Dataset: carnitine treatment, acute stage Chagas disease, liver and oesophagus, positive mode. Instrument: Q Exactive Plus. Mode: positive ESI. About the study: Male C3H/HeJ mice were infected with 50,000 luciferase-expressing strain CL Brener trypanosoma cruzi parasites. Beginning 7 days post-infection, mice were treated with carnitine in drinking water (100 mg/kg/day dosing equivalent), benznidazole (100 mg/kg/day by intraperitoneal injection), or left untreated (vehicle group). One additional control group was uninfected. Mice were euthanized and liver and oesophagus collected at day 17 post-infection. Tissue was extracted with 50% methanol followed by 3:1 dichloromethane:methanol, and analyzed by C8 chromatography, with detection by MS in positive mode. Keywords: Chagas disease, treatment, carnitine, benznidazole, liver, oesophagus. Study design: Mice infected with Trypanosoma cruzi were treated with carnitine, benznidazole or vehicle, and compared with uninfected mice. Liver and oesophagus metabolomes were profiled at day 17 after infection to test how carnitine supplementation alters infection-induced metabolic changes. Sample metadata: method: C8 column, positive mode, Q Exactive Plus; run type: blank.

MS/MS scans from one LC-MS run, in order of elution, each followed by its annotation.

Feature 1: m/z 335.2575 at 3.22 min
+++ (>30%)	335.257 [C21H35O3+ precursor] 81.070 [C6H9+] 95.086 [C7H11+] 67.055 [C5H7+]
++ (5-30%)	179.143 [C12H19O+ (C9H16O2 lost)] 69.070 [C5H9+] 123.080 [C8H11O+] 151.112 [C10H15O+ (C11H20O2 lost)] 55.055 [C4H7+] 109.101 [C8H13+] 184.073 107.086 [C8H11+] 91.055 [C7H7+] 79.055 [C6H7+]
Interpretation: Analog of FA 18:4; mass difference +58.0419, +C3H6O. Ion C21H35O3+, neutral C21H34O3. Treat the relationship as a lead only.

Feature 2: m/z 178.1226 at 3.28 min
+++ (>30%)	178.122 [C11H16NO+ precursor] 119.049 [C8H7O+ (C3H9N lost)] 91.055 [C7H7+ (C4H9NO lost)]
++ (5-30%)	81.070 [C6H9+ (C5H7NO lost)] 58.066 [C3H8N+ (C8H8O lost)] 88.022 67.055 [C5H7+ (C6H9NO lost)] 105.070 [C8H9+ (C3H7NO lost)] 79.055 [C6H7+ (C5H9NO lost)] 95.086 [C7H11+ (C4H5NO lost)] 108.044 [C6H6NO+ (C5H10 lost)] 152.071 93.070 [C7H9+ (C4H7NO lost)] 132.081 [C9H10N+ (C2H6O lost)]
Interpretation: The ion is C11H16NO+.

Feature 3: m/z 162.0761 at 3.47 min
+++ (>30%)	84.045 [C4H6NO+ (C2H6O3 lost)] 123.055 116.071 [C5H10NO2+ (CH2O2 lost)] 74.060 [C3H8NO+ (C3H4O3 lost)] 105.070 69.070 [C5H9+ (CH3NO4 lost)] 118.065 114.091 86.097 122.071 162.077 [C6H12NO4+ precursor] 91.055 85.029 [C4H5O2+ (C2H7NO2 lost)] 103.039 [C4H7O3+ (C2H5NO lost)]
Interpretation: The ion is C6H12NO4+.
Candidates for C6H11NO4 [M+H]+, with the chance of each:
  0.10 3-aminoadipic acid, NC(CCC(=O)O)CC(=O)O
  0.06 N-acetyl-threonine, CC(=O)NC(C(=O)O)C(C)O
  0.84 not listed

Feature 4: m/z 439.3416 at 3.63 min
+++ (>30%)	71.050 [C4H7O+] 439.341 [C26H47O5+ precursor] 57.071 [C4H9+] 99.044 [C5H7O2+]
++ (5-30%)	71.086 [C5H11+] 95.086 [C7H11+] 85.102 [C6H13+] 81.070 [C6H9+] 67.055 [C5H7+] 109.101 [C8H13+] 83.086 [C6H11+] 69.070 [C5H9+] 97.101 [C7H13+] 55.055 [C4H7+]
Interpretation: The ion is C26H47O5+.

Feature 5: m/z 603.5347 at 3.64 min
+++ (>30%)	67.055 [C5H7+] 603.533 [C39H71O4+ precursor] 81.070 [C6H9+] 95.086 [C7H11+] 57.071 [C4H9+] 69.070 [C5H9+] 264.268 71.086 [C5H11+] 109.101 [C8H13+] 55.055 [C4H7+] 93.070 [C7H9+] 83.086 [C6H11+]
++ (5-30%)	79.055 [C6H7+] 97.102 [C7H13+]
Interpretation: Likely formula C39H72O5 ([M+H-H2O]+, ion C39H71O4+). Likely class: Glycerolipids.

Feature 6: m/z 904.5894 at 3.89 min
+++ (>30%)	184.073 [C5H15NO4P+] 627.534 81.070 [C6H9+] 67.055 [C5H7+] 95.086 [C7H11+] 86.097 [C5H12N+] 91.055 [C7H7+]
++ (5-30%)	79.055 [C6H7+] 628.536 71.086 [C5H11+] 341.304 93.070 [C7H9+] 603.532 109.101 [C8H13+]
Interpretation: Tentative composition C47H87NO13P+.

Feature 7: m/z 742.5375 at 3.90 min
+++ (>30%)	184.073 [C5H15NO4P+] 601.518 81.070 [C6H9+] 67.055 [C5H7+] 95.086 [C7H11+]
++ (5-30%)	86.097 [C5H12N+] 602.521 603.532 125.000 [C2H6O4P+] 69.070 [C5H9+] 55.055 [C4H7+] 57.071 [C4H9+] 93.070 [C7H9+] 79.055 [C6H7+]
Interpretation: The ion is C41H77NO8P+. Likely class: Glycerophospholipids.

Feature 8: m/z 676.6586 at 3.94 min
+++ (>30%)	292.299 264.268 82.066 [C5H8N+]
++ (5-30%)	293.303 184.073 310.310 280.299 67.055 [C5H7+] 81.070 [C6H9+] 56.050 [C3H6N+] 60.045 [C2H6NO+] 79.055 [C6H7+] 658.648 95.086 [C7H11+]
Interpretation: Lipid: Cer 44:2;O2 (C44H85NO3, [M+H]+).
